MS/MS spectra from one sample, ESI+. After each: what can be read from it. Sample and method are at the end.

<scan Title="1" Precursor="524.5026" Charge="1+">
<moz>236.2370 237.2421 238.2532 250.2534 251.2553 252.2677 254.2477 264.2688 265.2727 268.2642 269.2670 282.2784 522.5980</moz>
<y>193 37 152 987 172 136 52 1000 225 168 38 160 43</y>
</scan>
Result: Peaks explained: 268.2642 C17H34NO+, 264.2688 C18H34N+, 250.2534 C17H32N+, 236.2370 C16H30N+. ceramide; Cer 33:1;O2; C33H65NO3; [M+H]+. Retention time: 548 s.

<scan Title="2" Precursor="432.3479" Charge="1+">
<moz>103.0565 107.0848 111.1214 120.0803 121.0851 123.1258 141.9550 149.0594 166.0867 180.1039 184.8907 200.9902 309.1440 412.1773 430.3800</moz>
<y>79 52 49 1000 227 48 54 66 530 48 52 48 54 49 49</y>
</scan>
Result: Fragment formulas: 166.0867 C9H12NO2+, 120.0803 C8H10N+. [M+H]+ of C27H45NO3; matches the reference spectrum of CCCCCCCCCCCCCCCCCC(=O)NC(Cc1ccccc1)C(=O)O. Chain isomers are possible. Retention time: 473 s.

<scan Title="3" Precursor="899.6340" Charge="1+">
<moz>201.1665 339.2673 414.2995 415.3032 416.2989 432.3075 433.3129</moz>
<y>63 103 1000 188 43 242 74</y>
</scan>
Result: Fragments: 414.2995 C26H40NO3+, 339.2673 C24H35O+. Ion formula C52H87N2O10+; adduct and structure open. Retention time: 299 s.
Structure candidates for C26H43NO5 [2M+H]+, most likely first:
Glycoursodeoxycholic acid, CC(CCC(=O)NCC(=O)O)C1CCC2C3C(O)CC4CC(O)CCC4(C)C3CCC12C (0.30)
glycodeoxycholic acid, CC(CCC(=O)NCC(=O)O)C1CCC2C3CCC4CC(O)CCC4(C)C3CC(O)C12C (0.06)
Glycohyodeoxycholic acid, CC(CCC(=O)NCC(=O)O)C1CCC2C3CC(O)C4CC(O)CCC4(C)C3CCC12C (0.05)
something else (0.59)

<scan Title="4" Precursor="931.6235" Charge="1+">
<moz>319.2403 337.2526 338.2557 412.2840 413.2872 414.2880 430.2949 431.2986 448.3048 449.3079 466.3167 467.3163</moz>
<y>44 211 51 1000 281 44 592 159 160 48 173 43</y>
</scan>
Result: Main product ions: 467.3163 C30H43O4+, 466.3167 C26H44NO6+, 448.3048 C26H42NO5+, 430.2949 C26H40NO4+, 412.2840 C26H38NO3+, 337.2526 C24H33O+. Ion formula C52H87N2O12+; adduct and structure open. Likely class: Steroids and steroid derivatives. Retention time: 270 s.
Structure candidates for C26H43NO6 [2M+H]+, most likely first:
glycocholic acid, CC(CCC(=O)NCC(=O)O)C1CCC2C3C(O)CC4CC(O)CCC4(C)C3CC(O)C12C (0.30)
something else (0.70)

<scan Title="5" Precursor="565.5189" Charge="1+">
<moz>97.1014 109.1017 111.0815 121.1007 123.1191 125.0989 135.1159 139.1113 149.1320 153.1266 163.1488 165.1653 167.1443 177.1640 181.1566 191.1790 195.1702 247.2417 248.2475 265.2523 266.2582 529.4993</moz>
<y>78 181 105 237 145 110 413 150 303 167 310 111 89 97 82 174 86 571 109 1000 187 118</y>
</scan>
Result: Assigned ions: 265.2523 C18H33O+, 247.2417 C18H31+, 163.1488 C12H19+, 135.1159 C10H15+. Ion formula C36H69O4+; adduct and structure open. Likely class: Fatty Acyls. Retention time: 456 s.

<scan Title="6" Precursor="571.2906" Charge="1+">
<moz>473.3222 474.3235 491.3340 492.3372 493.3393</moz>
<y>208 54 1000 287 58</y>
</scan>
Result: Fragment formulas: 491.3340 C27H48NaO6+, 473.3222 C27H46NaO5+. Likely formula C27H48O9S ([M+Na]+, ion C27H48NaO9S+). Retention time: 261 s.
Structure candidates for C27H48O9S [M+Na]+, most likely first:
5beta-scymnol sulfate, CC(CCC(O)C(CO)COS(=O)(=O)O)C1CCC2C3C(O)CC4CC(O)CCC4(C)C3CC(O)C12C (0.30)
something else (0.70)

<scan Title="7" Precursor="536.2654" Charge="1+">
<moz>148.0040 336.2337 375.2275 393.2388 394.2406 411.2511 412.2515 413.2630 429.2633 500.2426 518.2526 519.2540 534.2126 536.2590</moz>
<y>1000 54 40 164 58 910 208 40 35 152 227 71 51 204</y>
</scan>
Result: Peaks explained: 411.2511 C24H36NaO4+, 148.0040 C2H7NNaO3S+. Ion formula C26H43NNaO7S+; adduct and structure open. Retention time: 236 s.

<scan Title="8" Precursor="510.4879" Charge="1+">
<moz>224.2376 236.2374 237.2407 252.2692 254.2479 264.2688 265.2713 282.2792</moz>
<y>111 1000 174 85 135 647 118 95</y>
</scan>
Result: Peaks explained: 264.2688 C18H34N+, 254.2479 C16H32NO+, 236.2374 C16H30N+, 224.2376 C15H30N+. Lipid: Cer 32:1;O2 (C32H63NO3, [M+H]+). Retention time: 535 s.

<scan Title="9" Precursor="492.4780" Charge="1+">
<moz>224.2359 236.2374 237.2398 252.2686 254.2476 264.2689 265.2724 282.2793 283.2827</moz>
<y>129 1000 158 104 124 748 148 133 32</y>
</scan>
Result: Main product ions: 264.2689 C18H34N+, 236.2374 C16H30N+. Cer 32:1;O2, C32H63NO3, [M+H-H2O]+; ceramide by its class-specific fragments. Sum composition; the individual chains are not resolved. Retention time: 534 s.

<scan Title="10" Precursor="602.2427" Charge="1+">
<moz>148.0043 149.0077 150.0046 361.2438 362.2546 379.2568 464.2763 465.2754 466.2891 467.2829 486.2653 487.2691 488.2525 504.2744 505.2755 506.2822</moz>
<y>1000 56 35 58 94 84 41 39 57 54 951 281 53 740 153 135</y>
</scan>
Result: Assigned ions: 504.2744 C26H43NNaO5S+, 148.0043 C2H7NNaO3S+. Level 2: C26H45NO9S2 | [M+Na]+ | CC(CCC(=O)NCCS(=O)(=O)O)C1CCC2C3CCC4CC(OS(=O)(=O)O)CCC4(C)C3CC(O)C12C. Retention time: 246 s.

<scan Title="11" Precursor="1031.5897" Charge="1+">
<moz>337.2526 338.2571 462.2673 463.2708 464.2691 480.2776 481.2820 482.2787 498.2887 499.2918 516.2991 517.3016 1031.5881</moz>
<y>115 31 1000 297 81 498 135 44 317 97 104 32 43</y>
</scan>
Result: Fragment formulas: 516.2991 C26H46NO7S+, 498.2887 C26H44NO6S+, 482.2787 C22H44NO8S+, 480.2776 C26H42NO5S+, 462.2673 C26H40NO4S+. Ion formula C52H91N2O14S2+; adduct and structure open. Likely class: Steroids and steroid derivatives. Retention time: 252 s.

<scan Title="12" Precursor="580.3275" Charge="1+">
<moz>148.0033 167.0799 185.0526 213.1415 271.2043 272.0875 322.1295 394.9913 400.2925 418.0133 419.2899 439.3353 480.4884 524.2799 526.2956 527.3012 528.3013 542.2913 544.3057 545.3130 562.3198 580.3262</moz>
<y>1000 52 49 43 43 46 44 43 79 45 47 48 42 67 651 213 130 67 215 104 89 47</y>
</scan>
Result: Assigned ions: 562.3198 C29H49NNaO6S+, 322.1295 C11H25NNaO6S+, 271.2043 C17H28NaO+. Likely formula C29H51NO7S ([M+Na]+, ion C29H51NNaO7S+). Retention time: 290 s.
Structure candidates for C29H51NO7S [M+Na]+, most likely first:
CC(CCCC(C)C1CCC2C3C(O)CC4CC(O)CCC4(C)C3CC(O)C12C)C(=O)NCCS(=O)(=O)O (0.30)
something else (0.70)

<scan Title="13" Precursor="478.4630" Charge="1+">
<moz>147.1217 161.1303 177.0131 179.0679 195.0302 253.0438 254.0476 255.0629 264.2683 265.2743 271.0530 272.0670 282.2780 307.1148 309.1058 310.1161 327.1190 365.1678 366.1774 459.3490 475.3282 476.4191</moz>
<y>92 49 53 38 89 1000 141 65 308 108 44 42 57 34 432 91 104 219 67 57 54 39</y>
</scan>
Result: [M+H-H2O]+ of Cer 18:1;O2/13:0, C31H61NO3 (rule-based lipid annotation). Retention time: 520 s.

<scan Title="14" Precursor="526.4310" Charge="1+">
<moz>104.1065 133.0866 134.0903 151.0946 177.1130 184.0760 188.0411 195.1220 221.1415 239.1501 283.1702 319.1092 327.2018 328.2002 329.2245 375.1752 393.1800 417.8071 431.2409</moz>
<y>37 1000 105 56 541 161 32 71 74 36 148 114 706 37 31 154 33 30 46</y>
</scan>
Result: Assigned ions: 327.2018 C14H31O8+, 195.1220 C8H19O5+. Likely formula C27H56O8 ([M+NH4]+, ion C27H60NO8+). Retention time: 409 s.
Structure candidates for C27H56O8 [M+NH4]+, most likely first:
CCCCCCCCCCCCCOCCOCCOCCOCCOCCOCCOCCO (0.17)
CCCCCCCCCCCC(C)OCCOCCOCCOCCOCCOCCOCCO (in silico) (0.09)
something else (0.74)

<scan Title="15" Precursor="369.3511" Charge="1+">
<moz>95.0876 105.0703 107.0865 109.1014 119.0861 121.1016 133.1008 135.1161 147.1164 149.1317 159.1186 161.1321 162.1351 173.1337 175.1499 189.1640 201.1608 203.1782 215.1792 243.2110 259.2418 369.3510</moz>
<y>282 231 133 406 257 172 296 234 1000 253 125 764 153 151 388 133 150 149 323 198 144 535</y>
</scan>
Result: Main product ions: 161.1321 C12H17+, 147.1164 C11H15+. Ion formula C27H45+; adduct and structure open. Retention time: 551 s.

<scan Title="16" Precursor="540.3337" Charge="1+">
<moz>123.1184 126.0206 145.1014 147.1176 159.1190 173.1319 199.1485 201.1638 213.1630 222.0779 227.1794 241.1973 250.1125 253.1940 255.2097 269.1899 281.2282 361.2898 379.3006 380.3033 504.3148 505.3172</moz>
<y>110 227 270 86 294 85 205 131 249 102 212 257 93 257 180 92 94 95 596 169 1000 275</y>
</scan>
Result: Assigned ions: 504.3148 C29H46NO4S+, 379.3006 C27H39O+. Ion formula C29H50NO6S+; adduct and structure open. Retention time: 288 s.
Structure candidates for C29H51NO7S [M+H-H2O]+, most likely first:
CC(CCCC(C)C1CCC2C3C(O)CC4CC(O)CCC4(C)C3CC(O)C12C)C(=O)NCCS(=O)(=O)O (0.26)
something else (0.74)

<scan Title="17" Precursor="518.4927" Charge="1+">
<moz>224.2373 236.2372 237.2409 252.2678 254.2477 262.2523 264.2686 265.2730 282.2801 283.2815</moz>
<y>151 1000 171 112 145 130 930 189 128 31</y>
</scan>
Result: Fragments: 264.2686 C18H34N+, 254.2477 C16H32NO+, 236.2372 C16H30N+, 224.2373 C15H30N+. ceramide; Cer 34:2;O2; C34H65NO3; [M+H-H2O]+. Retention time: 538 s.

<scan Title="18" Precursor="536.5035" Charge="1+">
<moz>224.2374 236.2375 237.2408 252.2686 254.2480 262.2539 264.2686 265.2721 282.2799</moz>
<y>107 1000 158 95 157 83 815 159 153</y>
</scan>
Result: Assigned ions: 264.2686 C18H34N+, 236.2375 C16H30N+. Cer 34:2;O2, C34H65NO3, [M+H]+; ceramide by its class-specific fragments. Retention time: 538 s.

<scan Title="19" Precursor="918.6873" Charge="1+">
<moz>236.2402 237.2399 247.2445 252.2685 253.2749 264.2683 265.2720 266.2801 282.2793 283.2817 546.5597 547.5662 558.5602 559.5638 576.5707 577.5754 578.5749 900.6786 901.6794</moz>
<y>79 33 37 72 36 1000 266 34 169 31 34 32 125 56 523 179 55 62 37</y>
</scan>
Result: Main product ions: 900.6786 C50H94NO12+, 576.5707 C38H74NO2+, 558.5602 C38H72NO+, 282.2793 C18H36NO+, 264.2683 C18H34N+, 252.2685 C17H34N+. Likely formula C50H95NO13 ([M+H]+, ion C50H96NO13+). Likely class: Sphingolipids. Retention time: 549 s.

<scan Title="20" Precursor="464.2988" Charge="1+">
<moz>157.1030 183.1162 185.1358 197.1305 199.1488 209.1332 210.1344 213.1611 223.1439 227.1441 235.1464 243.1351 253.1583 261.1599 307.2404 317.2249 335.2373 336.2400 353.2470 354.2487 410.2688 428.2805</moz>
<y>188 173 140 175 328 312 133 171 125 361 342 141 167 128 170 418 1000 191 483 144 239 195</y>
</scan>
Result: Main product ions: 353.2470 C24H33O2+, 335.2373 C24H31O+, 227.1441 C16H19O+. Likely formula C26H41NO6 ([M+H]+, ion C26H42NO6+). Retention time: 255 s.
Structure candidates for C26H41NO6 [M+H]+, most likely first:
7-oxo-glycodeoxycholate, CC(CCC(=O)NCC(=O)O)C1CCC2C3C(=O)CC4CC(O)CCC4(C)C3CC(O)C12C (0.49)
something else (0.51)

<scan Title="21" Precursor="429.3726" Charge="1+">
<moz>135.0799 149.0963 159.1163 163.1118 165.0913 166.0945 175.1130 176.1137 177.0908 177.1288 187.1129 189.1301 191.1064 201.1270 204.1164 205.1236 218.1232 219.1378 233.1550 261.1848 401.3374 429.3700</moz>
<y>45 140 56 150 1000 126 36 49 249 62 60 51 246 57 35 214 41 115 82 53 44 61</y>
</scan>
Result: Fragments: 219.1378 C14H19O2+, 191.1064 C12H15O2+, 177.0908 C11H13O2+, 165.0913 C10H13O2+, 163.1118 C11H15O+, 149.0963 C10H13O+. Ion formula C29H49O2+; adduct and structure open. Retention time: 529 s.

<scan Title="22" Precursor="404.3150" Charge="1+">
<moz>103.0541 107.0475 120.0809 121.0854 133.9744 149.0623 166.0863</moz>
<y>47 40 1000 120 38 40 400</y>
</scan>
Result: Diagnostic: 120.0809 phenylalanine immonium. [M+H]+ of Phe-C16:0 (C25H41NO3); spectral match. CCCCCCCCCCCCCCCC(=O)NC(Cc1ccccc1)C(=O)O Could also be FA 16:0 amide of phenylalanine. Retention time: 445 s.

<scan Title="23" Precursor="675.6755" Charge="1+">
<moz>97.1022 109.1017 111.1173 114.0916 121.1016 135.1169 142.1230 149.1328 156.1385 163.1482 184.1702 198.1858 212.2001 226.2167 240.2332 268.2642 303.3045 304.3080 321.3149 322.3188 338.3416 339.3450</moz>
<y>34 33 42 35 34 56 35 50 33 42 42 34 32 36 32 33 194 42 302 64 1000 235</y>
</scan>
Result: Fragments: 338.3416 C22H44NO+, 321.3149 C22H41O+. Ion formula C44H87N2O2+; adduct and structure open. Retention time: 497 s.

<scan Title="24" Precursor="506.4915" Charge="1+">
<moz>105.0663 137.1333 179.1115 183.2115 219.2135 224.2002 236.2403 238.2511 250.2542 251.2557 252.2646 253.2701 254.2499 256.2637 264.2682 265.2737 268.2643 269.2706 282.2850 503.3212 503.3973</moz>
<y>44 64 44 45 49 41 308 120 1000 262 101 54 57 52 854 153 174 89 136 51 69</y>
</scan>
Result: Fragments: 268.2643 C17H34NO+, 264.2682 C18H34N+, 137.1333 C10H17+. Fragments are those of a ceramide. Mass fits Cer 33:1;O2, C33H65NO3, as [M+H-H2O]+. Retention time: 548 s.

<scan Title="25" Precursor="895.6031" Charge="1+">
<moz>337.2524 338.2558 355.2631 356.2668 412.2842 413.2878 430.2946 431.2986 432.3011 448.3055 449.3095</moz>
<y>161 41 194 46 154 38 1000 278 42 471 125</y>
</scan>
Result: Ion formula C52H83N2O10+; adduct and structure open. Retention time: 283 s.

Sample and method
Source given for the study: Chordata
Mass spectrometer: maXis
Sample metadata: material: feces (bile acid extract); animal group: mammal; extract: methanol (100%); health: no disease reported; method: C18 reverse phase, ESI positive, maXis Impact HD
Project: TEST Bile Acids
